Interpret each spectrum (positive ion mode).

{"title": "S1", "precursor": 420.3115, "charge": "1+", "productMz": [85.0285, 420.3092, 60.0795, 121.1011, 81.0688, 144.0991, 67.0526, 403.2363, 95.0854, 85.0646, 93.0695, 171.1180, 135.1179, 55.0548, 123.1158, 133.1052, 69.0677, 86.0311, 122.1065, 79.0544, 103.0224, 148.1173], "intensity": [100.0, 75.2, 44.4, 19.6, 16.8, 15.2, 13.7, 10.9, 9.9, 9.2, 8.9, 8.9, 8.7, 8.3, 8.2, 6.4, 6.3, 6.1, 5.7, 5.6, 4.9, 4.9], "ion": ["C4H5O2+", "precursor", "", "C9H13+", "C6H9+", "", "", "", "C7H11+", "C5H9O+", "C7H9+", "", "", "C4H7+", "C9H15+", "", "", "", "", "C6H7+", "", ""]}
Annotation: Composition C25H42NO4+; not identified further. Class: Fatty Acyls. It comes off at 865 s.

{"title": "S2", "precursor": 300.1917, "charge": "1+", "productMz": [102.0910, 187.1068, 70.0652, 86.0960, 123.1186, 103.0929, 62.0597, 211.1427, 188.1134, 183.1482, 87.1006, 120.0790, 182.0762, 132.1015, 212.1523, 240.0953, 160.0407, 184.1694, 145.0630, 131.0800, 196.0439, 71.0688], "intensity": [100.0, 85.0, 61.5, 38.4, 31.1, 19.5, 14.2, 12.7, 12.3, 10.9, 9.1, 8.4, 8.2, 7.9, 6.3, 6.1, 5.5, 5.1, 4.1, 3.8, 3.7, 3.7], "ion": ["C5H12NO+", "C8H15N2O3+", "C4H8N+", "C5H12N+", "", "", "C2H8NO+", "C11H19N2O2+ (C3H7NO2 lost)", "", "C10H19N2O+", "", "", "", "C6H14NO2+", "", "", "", "C11H22NO+", "", "", "", ""]}
Annotation: Ion C14H26N3O4+, likely [M+H]+ of C14H25N3O4; structure open. It comes off at 424 s.
Ranked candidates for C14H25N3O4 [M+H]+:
Ile-Pro-Ala, CCC(C)C(N)C(=O)N1CCCC1C(=O)NC(C)C(=O)O 17%
Leu-Pro-Ala, CC(C)CC(N)C(=O)N1CCCC1C(=O)NC(C)C(=O)O 3%
none of these 80%

{"title": "S3", "precursor": 158.1176, "charge": "1+", "productMz": [158.1169, 86.0964, 87.0987, 102.0512, 55.0548, 83.0855, 126.9680, 141.0948, 116.9767, 90.0529], "intensity": [100.0, 40.8, 4.6, 3.4, 2.9, 2.6, 2.2, 1.8, 1.0, 0.8], "ion": ["precursor", "C5H12N+ (C3H4O2 lost)", "", "", "C4H7+", "C6H11+ (C2H5NO2 lost)", "", "", "", ""]}
Annotation: Composition C8H16NO2+; not identified further. It comes off at 568 s.

{"title": "S4", "precursor": 409.1874, "charge": "1+", "productMz": [188.0709, 205.0961, 189.0747, 146.0601, 206.0974, 159.0931], "intensity": [100.0, 14.8, 13.2, 5.2, 2.5, 2.4], "ion": ["C11H10NO2+", "C11H13N2O2+", "", "C9H8NO+", "", ""]}
Annotation: Composition C22H25N4O4+; not identified further. Class: Indoles and derivatives. It comes off at 434 s.
Ranked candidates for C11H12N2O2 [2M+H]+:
Tryptophan, NC(Cc1c[nH]c2ccccc12)C(=O)O 30%
none of these 70%

{"title": "S5", "precursor": 342.2646, "charge": "1+", "productMz": [85.0281, 342.2643, 60.0802, 283.1932, 181.1548, 144.1042, 86.0320, 163.1483, 69.0709, 61.0835, 107.0838, 109.1011, 226.2083], "intensity": [100.0, 30.2, 15.4, 6.3, 4.3, 4.1, 3.3, 3.2, 2.8, 2.6, 2.4, 2.2, 2.2], "ion": ["C4H5O2+", "precursor", "C3H10N+", "", "", "", "", "", "", "", "", "", ""]}
Annotation: Composition C19H36NO4+; not identified further. Class: Fatty Acyls. It comes off at 829 s.

{"title": "S6", "precursor": 144.0807, "charge": "1+", "productMz": [118.0647, 144.0795, 91.0532, 119.0696, 127.0526], "intensity": [100.0, 42.3, 6.2, 6.1, 2.9], "ion": ["C8H8N+ (C2H2 lost)", "precursor", "C7H7+ (C3H3N lost)", "", ""]}
Annotation: Tentative composition C10H10N+. May be an in-source fragment. It comes off at 436 s.

{"title": "S7", "precursor": 358.2592, "charge": "1+", "productMz": [85.0285, 358.2597, 145.0499, 60.0804, 137.1326, 95.0856, 81.0704, 155.1389, 144.1023, 299.1877, 161.1313, 67.0528, 138.1409, 86.0322, 207.0920, 151.0728, 103.0421, 105.0680, 144.0812, 165.0880, 179.1476, 170.0278], "intensity": [100.0, 51.9, 23.0, 22.9, 18.2, 14.9, 12.6, 10.5, 10.4, 6.4, 5.3, 5.1, 4.9, 4.9, 4.9, 4.0, 4.0, 3.5, 3.5, 3.1, 3.0, 2.9], "ion": ["C4H5O2+", "precursor", "C6H9O4+", "C3H10N+", "C10H17+", "C7H11+", "C6H9+", "", "C7H14NO2+", "", "C12H17+", "", "", "", "", "", "", "", "", "", "", ""]}
Annotation: Lipid: CAR 12:1;O (C19H35NO5, [M+H]+). The places of the oxygens and of any double bond are not determined. It comes off at 771 s.

{"title": "S8", "precursor": 100.1119, "charge": "1+", "productMz": [100.1124, 83.0863, 79.0383, 71.9391, 60.9857], "intensity": [100.0, 10.9, 3.7, 1.9, 1.1], "ion": ["precursor", "C6H11+ (NH3 lost)", "", "", ""]}
Annotation: Composition C6H14N+; not identified further. It comes off at 265 s.

{"title": "S9", "precursor": 526.2584, "charge": "1+", "productMz": [219.1746, 179.0491, 308.0900, 220.1762, 233.0575, 162.0214, 76.0204, 309.0929, 245.0591], "intensity": [100.0, 40.3, 36.4, 19.4, 8.3, 7.1, 6.4, 5.7, 2.9], "ion": ["C15H23O+", "", "C10H18N3O6S+", "", "C8H13N2O4S+", "C5H8NO3S+", "C2H6NS+", "", ""]}
Annotation: Ion C25H40N3O7S+, likely [M+H]+ of C25H39N3O7S; structure open. Class: Carboxylic acids and derivatives. It comes off at 774 s.
Ranked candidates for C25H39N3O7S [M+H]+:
CC(C)(C)c1cc(CSCC(NC(=O)CCC(N)C(=O)O)C(=O)NCC(=O)O)cc(C(C)(C)C)c1O 30%
none of these 70%

{"title": "S10", "precursor": 601.2669, "charge": "1+", "productMz": [299.1399, 300.1439, 303.1328, 285.1273, 301.1479, 301.1180, 304.1408, 286.1248, 342.3090, 240.1221, 226.0880, 70.0648], "intensity": [100.0, 30.0, 14.6, 9.7, 9.0, 4.2, 3.0, 2.6, 2.3, 2.2, 2.1, 2.0], "ion": ["C17H19N2O3+", "", "C16H19N2O4+", "C21H17O+", "", "C16H17N2O4+", "", "", "", "", "", ""]}
Annotation: Composition C33H37N4O7+; not identified further. Class: Tetrapyrroles and derivatives. It comes off at 823 s.

{"title": "S11", "precursor": 382.2967, "charge": "1+", "productMz": [69.0695, 85.0284, 382.2948, 60.0802, 123.1165, 109.1010, 153.1271, 83.0850, 255.1557, 97.1005, 144.1002, 139.1098, 203.1813, 165.1255, 87.0447, 111.1184, 57.0700, 103.0395, 95.0868, 241.1433, 93.0694, 70.0708], "intensity": [100.0, 92.6, 81.1, 34.8, 24.8, 17.9, 10.1, 9.4, 8.8, 8.5, 7.0, 6.9, 6.8, 6.8, 6.3, 5.6, 4.5, 4.3, 4.2, 4.0, 3.8, 3.7], "ion": ["C5H9+", "C4H5O2+", "precursor", "C3H10N+", "C9H15+", "C8H13+", "", "C6H11+", "", "C7H13+", "", "", "", "", "", "", "C4H9+", "", "", "", "", ""]}
Annotation: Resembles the [M+H]+ spectrum of CAR 18:2 (m/z 424.3421); the precursor differs by -C3H6. 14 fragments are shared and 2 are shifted. Likely C22H39NO4, observed as [M+H]+. Treat the relationship as a lead only. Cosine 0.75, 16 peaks. It comes off at 847 s.

{"title": "S12", "precursor": 258.1701, "charge": "1+", "productMz": [85.0279, 258.1690, 60.0779, 69.0695, 86.0304, 199.0972, 58.0604, 144.1016, 144.0728, 169.0865, 120.0757, 179.1150], "intensity": [100.0, 12.2, 10.9, 8.9, 5.1, 4.3, 4.0, 3.6, 2.9, 2.5, 2.1, 2.1], "ion": ["C4H5O2+", "precursor", "", "C5H9+", "", "C10H15O4+ (C3H9N lost)", "", "", "", "", "", ""]}
Annotation: acylcarnitine; CAR 6:1; C13H23NO4; [M+H]+. Double-bond position and branching are not determined. It comes off at 522 s.

{"title": "S13", "precursor": 517.2494, "charge": "1+", "productMz": [314.1704, 217.1178, 517.2512, 315.1745, 70.0658, 126.0555, 138.0545, 199.1024, 136.0607, 186.0749, 144.0646, 195.1112, 60.0448, 168.0648, 137.0436, 259.0402, 213.1232, 420.1961, 270.1485, 314.2052, 254.0301, 129.0979], "intensity": [100.0, 31.7, 21.0, 14.8, 12.0, 9.7, 8.2, 7.3, 5.4, 5.3, 5.3, 5.0, 4.5, 4.0, 3.9, 3.4, 3.4, 3.0, 2.8, 2.8, 2.6, 2.6], "ion": ["C14H24N3O5+", "C9H17N2O4+", "precursor", "", "C4H8N+", "C6H8NO2+", "C7H8NO2+", "C4H15N4O5+", "C4H10NO4+", "C8H12NO4+", "C6H10NO3+", "C10H15N2O2+", "C2H6NO+", "", "", "", "", "", "", "", "", ""]}
Annotation: Ion C22H37N4O10+, likely [M+H]+ of C22H36N4O10; structure open. Class: Polypeptides. It comes off at 314 s.
Ranked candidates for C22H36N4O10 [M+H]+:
CC(=O)NC1C(OC(C)C(NC(=O)C2CCCN2C(=O)C2CCCN2)C(=O)O)OC(CO)C(O)C1O (in silico) 22%
none of these 78%

{"title": "S14", "precursor": 234.0797, "charge": "1+", "productMz": [188.0730, 84.0790, 85.0276, 88.0391, 86.9890, 130.0855, 87.0332, 142.0686, 86.0318, 58.9940, 70.0270, 60.0798, 175.0827, 74.0568, 174.0853, 73.0845, 86.0902, 70.0648, 100.0213, 104.9997, 142.0858, 60.0422], "intensity": [100.0, 84.8, 75.1, 68.3, 46.8, 35.2, 30.4, 29.9, 26.8, 25.8, 16.5, 14.2, 11.9, 11.8, 11.0, 10.0, 9.5, 9.3, 8.9, 7.6, 7.5, 7.4], "ion": ["C8H14NO2S+ (CH2O2 lost)", "", "C4H5O2+", "C3H6NO2+", "C3H3OS+", "C6H12NO2+", "", "C7H12NS+ (C2H4O4 lost)", "", "C2H3S+", "", "C3H10N+", "", "", "", "", "", "C4H8N+", "C4H6NS+", "C3H5O2S+", "C7H12NO2+ (C2H4O2S lost)", ""]}
Annotation: Ion C9H16NO4S+, likely [M+H]+ of C9H15NO4S; structure open. Class: Carboxylic acids and derivatives. It comes off at 406 s.
Ranked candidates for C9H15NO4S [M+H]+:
CC(C)CC1(C(=O)O)NC(C(=O)O)CS1 (in silico) 16%
none of these 84%

{"title": "S15", "precursor": 131.0489, "charge": "1+", "productMz": [131.0489, 103.0538, 104.0575, 86.0950, 84.0452, 77.0378, 75.0226, 51.0231, 84.9593, 86.0594, 86.0152, 85.9484, 103.9589], "intensity": [100.0, 95.3, 15.9, 7.4, 7.4, 5.0, 4.9, 4.4, 3.8, 3.4, 2.7, 2.7, 2.3], "ion": ["precursor", "C8H7+ (CO lost)", "", "", "", "C6H5+ (C3H2O lost)", "", "C4H3+ (C5H4O lost)", "", "", "", "", ""]}
Annotation: Composition C9H7O+; not identified further. It comes off at 340 s.
Ranked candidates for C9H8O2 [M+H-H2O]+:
Cinnamic acid, O=C(O)C=Cc1ccccc1 30%
none of these 70%

{"title": "S16", "precursor": 632.3037, "charge": "1+", "productMz": [110.0710, 380.1924, 632.3044, 390.1772, 86.0961, 381.1962, 285.1345, 72.0784, 527.2553, 352.1993, 391.1721, 261.1478, 372.1576, 528.2538, 353.1917, 257.1358, 138.0708, 614.2983, 120.0765, 286.1281, 534.7513, 347.7059], "intensity": [100.0, 65.4, 23.4, 19.5, 15.7, 15.3, 15.1, 13.6, 11.5, 5.8, 5.8, 5.1, 4.9, 4.9, 4.4, 4.2, 4.2, 4.2, 4.0, 3.7, 3.6, 3.5], "ion": ["C5H8N3+", "", "precursor", "", "C5H12N+", "", "", "", "C23H37N5O9+•", "", "", "C16H21O3+", "", "C25H34N7O6+", "", "C9H17N6O3+", "", "", "", "", "", ""]}
Annotation: Ion C29H42N7O9+, likely [M+H]+ of C29H41N7O9; structure open. It comes off at 550 s.

{"title": "S17", "precursor": 430.3174, "charge": "1+", "productMz": [430.3152, 85.0278, 60.0802, 269.2099, 270.2163, 135.1142, 325.2335, 129.0861, 111.0802, 251.2028, 353.2340, 224.2079, 223.2038, 205.1890, 241.1044, 195.1095, 259.1696, 83.0863, 224.1325, 119.0841, 67.0497, 186.1601], "intensity": [100.0, 68.4, 58.4, 42.6, 20.3, 16.9, 16.9, 16.4, 12.3, 11.7, 11.5, 10.1, 10.0, 9.8, 9.8, 9.6, 8.9, 8.6, 8.6, 6.2, 6.0, 5.5], "ion": ["precursor", "C4H5O2+", "C3H10N+", "C16H29O3+", "", "", "", "", "C7H11O+", "", "", "", "C15H27O+", "", "", "", "", "C6H11+", "", "", "", ""]}
Annotation: acylcarnitine; CAR 16:1;O2; C23H43NO6; [M+H]+. The places of the oxygens and of any double bond are not determined. It comes off at 823 s.

{"title": "S18", "precursor": 417.2458, "charge": "1+", "productMz": [417.2463, 86.0961, 175.1205, 70.0651, 225.1211, 271.1737, 156.1125, 112.0874, 176.1181, 148.0591, 272.1750, 399.2321, 115.0853, 215.0988, 400.2352, 87.0964, 375.6872, 197.1302, 161.0931, 116.0689, 158.0917, 173.1281], "intensity": [100.0, 63.5, 31.0, 16.0, 10.4, 9.4, 8.3, 7.3, 6.4, 5.6, 5.0, 4.5, 4.2, 4.1, 4.1, 4.0, 3.9, 3.8, 3.5, 3.4, 3.2, 3.1], "ion": ["precursor", "C5H12N+", "", "C4H8N+", "", "", "C7H14N3O+", "C5H10N3+", "C10H14N3+", "", "C16H22N3O+", "C17H31N6O5+ (H2O lost)", "", "C4H15N4O6+", "", "", "", "", "", "", "C6H12N3O2+", "C8H17N2O2+"]}
Annotation: Ion C17H33N6O6+, likely [M+H]+ of C17H32N6O6; structure open. Class: Polypeptides. It comes off at 415 s.

{"title": "S19", "precursor": 434.1220, "charge": "1+", "productMz": [179.0486, 127.0401, 162.0202, 76.0215, 233.0610, 308.0930, 84.0804, 180.0534, 181.0444, 120.0642, 144.0161, 164.0187, 129.0623, 291.0655, 70.0648, 129.0979, 130.0497, 105.0537, 359.0951, 186.0228, 116.0126, 77.0196], "intensity": [100.0, 52.2, 40.6, 33.2, 32.7, 16.7, 15.3, 8.9, 8.4, 8.1, 7.9, 6.8, 6.6, 6.3, 6.3, 5.0, 4.9, 4.7, 4.4, 4.1, 4.0, 4.0], "ion": ["", "", "", "C2H6NS+", "C4H13N2O9+", "C15H18NO4S+", "C5H10N+", "", "C4H9N2O6+", "", "", "C4H6NO6+", "", "C10H15N2O6S+", "C4H8N+", "", "C5H8NO3+", "C4H9O3+", "", "", "", ""]}
Annotation: Ion C16H24N3O9S+, likely [M+H]+ of C16H23N3O9S; structure open. Class: Carboxylic acids and derivatives. It comes off at 386 s.

{"title": "S20", "precursor": 153.9958, "charge": "1+", "productMz": [111.9848, 153.9940, 83.9906, 113.9778, 86.0925, 112.9817, 110.0528], "intensity": [100.0, 76.9, 28.2, 17.3, 13.3, 9.9, 2.6], "ion": ["C4H2NOS+ (C2H2O lost)", "precursor", "C3H2NS+ (C3H2O2 lost)", "C4H2O2S+•", "", "", ""]}
Annotation: Tentative composition C6H4NO2S+. It comes off at 493 s.

{"title": "S21", "precursor": 258.1701, "charge": "1+", "productMz": [58.0649, 123.1166, 258.1714, 81.0698, 84.0789, 86.0959, 101.0186, 140.1422, 59.0692, 67.0548, 124.1207, 130.0864, 129.1018, 70.0612], "intensity": [100.0, 34.6, 26.9, 7.5, 4.7, 4.3, 3.3, 3.3, 3.3, 3.0, 2.6, 2.2, 2.2, 2.0], "ion": ["C3H8N+", "C9H15+", "precursor", "C6H9+", "", "C5H12N+", "", "", "", "", "", "", "", ""]}
Annotation: Ion C13H24NO4+, likely [M+H]+ of C13H23NO4; structure open. It comes off at 428 s.
Ranked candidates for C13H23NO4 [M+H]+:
4-oxo-4-(2,2,6,6-tetramethylpiperidin-4-yl)oxybutanoic acid, CC1(C)CC(OC(=O)CCC(=O)O)CC(C)(C)N1 39%
COC(=O)CC(=O)OC1CC(C)(C)NC(C)(C)C1 7%
none of these 54%

{"title": "S22", "precursor": 205.0796, "charge": "1+", "productMz": [164.0402, 205.0821, 165.0457, 163.0314, 120.0801, 166.0365, 106.0644], "intensity": [100.0, 10.6, 10.2, 9.9, 8.6, 3.9, 2.0], "ion": ["C8H8N2S+•", "", "", "C8H7N2S+ (C3H6 lost)", "C8H10N+ (C3H3NS lost)", "", ""]}
Annotation: Ion C11H13N2S+, likely [M+H]+ of C11H12N2S; structure open. It comes off at 586 s.

{"title": "S23", "precursor": 245.1495, "charge": "1+", "productMz": [86.0958, 132.0650, 102.0890, 84.0446, 118.0869, 72.0811, 84.0791, 133.0662, 68.0490, 87.1026, 130.0513, 143.1190, 184.0978, 150.0536, 169.0566, 203.0536, 85.0646, 56.0495, 190.1495, 130.0870, 202.0247, 73.0251], "intensity": [100.0, 95.8, 19.8, 16.3, 12.8, 11.8, 8.9, 7.7, 7.3, 7.2, 6.4, 5.9, 5.8, 4.8, 4.7, 4.2, 4.0, 3.7, 3.5, 3.4, 3.2, 3.1], "ion": ["C5H12N+", "C5H10NO3+", "", "C4H6NO+", "C5H12NO2+", "C4H10N+", "", "", "", "", "", "", "", "", "", "", "C5H9O+", "", "", "C6H12NO2+", "", ""]}
Annotation: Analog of Leucylproline (CC(C)CC(N)C(=O)N1CCCC1C(=O)O); mass difference +15.9949, +O. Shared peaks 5, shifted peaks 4. Ion C11H21N2O4+, neutral C11H20N2O4. Treat the relationship as a lead only. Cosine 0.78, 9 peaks. It comes off at 332 s.

{"title": "S24", "precursor": 304.1506, "charge": "1+", "productMz": [72.0805, 84.0442, 174.0768, 175.1090, 130.0497, 156.0657, 229.1171, 179.0486, 76.0397, 184.0986, 231.0427, 76.0220, 73.0835, 132.0116, 177.0350, 128.0697, 70.0647, 287.1224], "intensity": [100.0, 20.6, 10.9, 10.7, 9.5, 5.5, 5.0, 4.3, 4.2, 4.2, 4.0, 3.4, 3.4, 3.3, 3.2, 2.9, 2.8, 2.1], "ion": ["C4H10N+", "C4H6NO+", "C7H12NO4+", "C10H13N3+•", "C5H8NO3+", "C7H10NO3+", "C10H17N2O4+ (C2H5NO2 lost)", "", "C2H6NO2+", "", "", "", "", "", "", "", "", ""]}
Annotation: Ion C12H22N3O6+, likely [M+H]+ of C12H21N3O6; structure open. It comes off at 260 s.
Ranked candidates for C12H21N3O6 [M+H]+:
gamma-Glu-Val-Gly, CC(C)C(NC(=O)CCC(N)C(=O)O)C(=O)NCC(=O)O 11%
none of these 89%

{"title": "S25", "precursor": 318.1665, "charge": "1+", "productMz": [86.0963, 189.1242, 87.0994, 84.0442, 188.0925, 190.1221, 243.1300, 159.0928, 70.0634, 142.0857, 130.0521, 198.1117, 156.0646, 255.1330, 111.0508, 145.0508], "intensity": [100.0, 10.7, 10.4, 6.0, 5.3, 5.2, 4.9, 4.0, 3.2, 3.0, 2.9, 2.7, 2.7, 2.4, 2.1, 2.1], "ion": ["C5H12N+", "C8H17N2O3+", "", "C4H6NO+", "C8H14NO4+", "C12H16NO+", "", "", "", "", "", "", "", "", "", ""]}
Annotation: Ion C13H24N3O6+, likely [M+H]+ of C13H23N3O6; structure open. Class: Carboxylic acids and derivatives. It comes off at 416 s.
Ranked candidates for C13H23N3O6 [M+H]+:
gamma-Glu-Leu-Gly, CC(C)CC(NC(=O)CCC(N)C(=O)O)C(=O)NCC(=O)O 15%
CCC(C)C(NC(=O)CCC(N)C(=O)O)C(=O)NCC(=O)O (in silico) 10%
none of these 75%

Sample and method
Species: Homo sapiens
Acquired on: 6545 Q-TOF LC/MS
Preparation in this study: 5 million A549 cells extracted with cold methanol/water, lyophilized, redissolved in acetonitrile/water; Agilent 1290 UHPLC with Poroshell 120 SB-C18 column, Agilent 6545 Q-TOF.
Run details: strain: A549; material: lung cancer cell lysate
Data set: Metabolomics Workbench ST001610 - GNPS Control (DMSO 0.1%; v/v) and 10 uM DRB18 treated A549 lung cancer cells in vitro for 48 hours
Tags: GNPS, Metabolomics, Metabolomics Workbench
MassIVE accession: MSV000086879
